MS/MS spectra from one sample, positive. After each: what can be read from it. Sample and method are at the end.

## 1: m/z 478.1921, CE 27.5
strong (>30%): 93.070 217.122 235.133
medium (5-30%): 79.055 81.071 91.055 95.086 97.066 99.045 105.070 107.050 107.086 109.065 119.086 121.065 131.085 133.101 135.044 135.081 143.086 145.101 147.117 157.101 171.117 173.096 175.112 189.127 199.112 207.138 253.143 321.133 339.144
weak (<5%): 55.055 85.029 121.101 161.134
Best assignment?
Ion C20H32NO12+, likely [M+NH4]+ of C20H28O12; structure open. Estimated probability 0.97.
Peak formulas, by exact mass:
339.144 = C17H23O7+
321.133 = C17H21O6+
253.143 = C14H21O4+
235.133 = C14H19O3+
217.122 = C14H17O2+
207.138 = C13H19O2+
199.112 = C14H15O+
189.127 = C13H17O+
175.112 = C12H15O+
173.096 = C12H13O+
171.117 = C13H15+
157.101 = C12H13+
147.117 = C11H15+
145.101 = C11H13+
143.086 = C11H11+
135.081 = C9H11O+
135.044 = C8H7O2+
133.101 = C10H13+
131.085 = C10H11+
121.101 = C9H13+
121.065 = C8H9O+
119.086 = C9H11+
109.065 = C7H9O+
107.086 = C8H11+
107.050 = C7H7O+
105.070 = C8H9+
99.045 = C5H7O2+
97.066 = C6H9O+
95.086 = C7H11+
93.070 = C7H9+
91.055 = C7H7+
85.029 = C4H5O2+
81.071 = C6H9+
79.055 = C6H7+
55.055 = C4H7+

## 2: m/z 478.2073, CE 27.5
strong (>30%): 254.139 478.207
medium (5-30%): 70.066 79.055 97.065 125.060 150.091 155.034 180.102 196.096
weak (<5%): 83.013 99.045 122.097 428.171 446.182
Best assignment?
Tentative composition C24H32NO9+. Estimated probability 0.76.
Peak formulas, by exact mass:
478.207 = C24H32NO9+ precursor
446.182 = C23H28NO8+ (loss of CH4O)
428.171 = C23H26NO7+ (loss of CH6O2)
254.139 = C13H20NO4+
196.096 = C10H14NO3+
180.102 = C10H14NO2+
155.034 = C7H7O4+
150.091 = C9H12NO+
125.060 = C7H9O2+
122.097 = C8H12N+
99.045 = C5H7O2+
97.065 = C6H9O+
83.013 = C4H3O2+
79.055 = C6H7+
70.066 = C4H8N+

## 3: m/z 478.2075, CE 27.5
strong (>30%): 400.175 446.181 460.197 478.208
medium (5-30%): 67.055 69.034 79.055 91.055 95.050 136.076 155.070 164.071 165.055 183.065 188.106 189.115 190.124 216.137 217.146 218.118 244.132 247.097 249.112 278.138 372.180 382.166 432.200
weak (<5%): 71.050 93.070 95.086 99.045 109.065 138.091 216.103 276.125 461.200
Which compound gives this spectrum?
Ion C24H32NO9+, likely [M+H]+ of C24H31NO9; structure open. Estimated probability 0.92.
Peak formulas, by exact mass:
478.208 = C24H32NO9+ precursor
460.197 = C24H30NO8+ (loss of H2O)
446.181 = C23H28NO8+ (loss of CH4O)
400.175 = C22H26NO6+ (loss of C2H6O3)
382.166 = C22H24NO5+ (loss of C2H8O4)
372.180 = C21H26NO5+
278.138 = C15H20NO4+
249.112 = C14H17O4+
247.097 = C14H15O4+
218.118 = C13H16NO2+
216.103 = C13H14NO2+
188.106 = C12H14NO+
183.065 = C9H11O4+
165.055 = C9H9O3+
164.071 = C9H10NO2+
155.070 = C8H11O3+
138.091 = C8H12NO+
136.076 = C8H10NO+
109.065 = C7H9O+
99.045 = C5H7O2+
95.086 = C7H11+
95.050 = C6H7O+
93.070 = C7H9+
91.055 = C7H7+
79.055 = C6H7+
71.050 = C4H7O+
69.034 = C4H5O+
67.055 = C5H7+
Candidates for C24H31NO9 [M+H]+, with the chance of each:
COC1=C(C)C(=O)OC1=C1OC23OC4CC(C2C1C)N1CCC3C41C(O)C(O)CC(C)C(=O)O (in silico): 0.04
COC1=C(CO)C(=O)OC1=C1OC23OC4CC(C2C1C)N1CCC3C41C(O)CCCOC(C)=O (in silico): 0.04
COC1=C(C)C(=O)OC1=C1OC23OC4CC(C2C1C)N1CCC3C41C(O)C(O)CCOC(C)=O (in silico): 0.03
something else: 0.89

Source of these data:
Study organism: Stemona japonica
Acquired on: Q Exactive
Project: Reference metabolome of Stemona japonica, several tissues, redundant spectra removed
